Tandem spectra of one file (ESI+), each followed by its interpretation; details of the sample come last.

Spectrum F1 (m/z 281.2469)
strong (>30%): 81.0707 83.0858 [C6H11+] 95.0854 [C7H11+] 97.1024 105.0694 [C8H9+] 107.0852 [C8H11+] 109.1011 [C8H13+] 119.0847 [C9H11+] 121.1002 [C9H13+] 123.1177 133.1005 [C10H13+] 135.1174 [C10H15+] 147.1157 [C11H15+] 161.1321
medium (5-30%): 69.0709 91.0544 [C7H7+] 93.0711 97.0635 [C6H9O+] 111.0812 111.1183 137.0962 [C9H13O+] 149.1332 151.1124 163.1485 [C12H19+] 175.1490 189.1622 219.2105 [C16H27+] 245.2263 [C18H29+]
Identity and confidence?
The ion is C18H33O2+. RT = 8.6 min

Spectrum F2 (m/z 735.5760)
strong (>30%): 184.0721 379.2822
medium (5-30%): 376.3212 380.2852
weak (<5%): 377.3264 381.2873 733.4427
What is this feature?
Not annotated. RT = 8.6 min

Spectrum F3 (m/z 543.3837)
strong (>30%): 149.0746 [C5H13N2OS+] 336.2903 413.3210 [C28H45S+] 525.3735
medium (5-30%): 121.1030 131.0635 [C5H11N2S+] 132.0471 [C5H10NOS+] 150.0773 261.1228 [C14H17N2O3+] 265.2517 [C18H33O+] 294.2806 295.2878 337.2898 [C22H41S+] 414.3213 [C23H44NO5+] 415.3182 [C27H43O3+] 526.3760
weak (<5%): 102.0387 184.0848 262.1310 527.3804
What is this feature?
C29H55N2O5S+; most likely C29H54N2O5S as [M+H]+. No structure assigned. RT = 8.7 min.
Possible structures for C29H54N2O5S [M+H]+ (probability): CCCCCCCCC=CCCCCCCCC(=O)SCCNC(=O)CCNC(=O)C(O)C(C)(C)CO (in silico): 17% | something else: 83%

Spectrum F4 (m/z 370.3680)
strong (>30%): 311.2937 [C20H39O2+]
medium (5-30%): 268.2974 312.2970 326.2880 368.4270 370.3675 [C23H48NO2+ precursor]
Annotation?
The ion is C23H48NO2+. RT = 8.7 min

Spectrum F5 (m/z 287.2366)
strong (>30%): 105.0692 [C8H9+] 131.0851 [C10H11+] 157.1006 [C12H13+]
medium (5-30%): 91.0543 [C7H7+] 95.0855 [C7H11+] 115.0530 [C9H7+] 117.0694 [C9H9+] 119.0836 129.0698 [C10H9+] 132.0899 133.0994 142.0765 [C11H10+•] 143.0854 [C11H11+] 145.1012 [C11H13+] 147.1156 [C11H15+] 161.0941 185.1339 187.1504 189.1644 213.1640 [C16H21+] 243.2088 269.2236 270.2274 287.2351 [C20H31O+ precursor]
weak (<5%): 107.0857 [C8H11+] 128.0659 175.1085 175.1523
Identity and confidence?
The ion is C20H31O+. RT = 8.5 min

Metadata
Source given for the study: food metagenome
Instrument: maXis
Setting: food
Extract: ethanol
Food type: Lizard
Material: lizard
Method: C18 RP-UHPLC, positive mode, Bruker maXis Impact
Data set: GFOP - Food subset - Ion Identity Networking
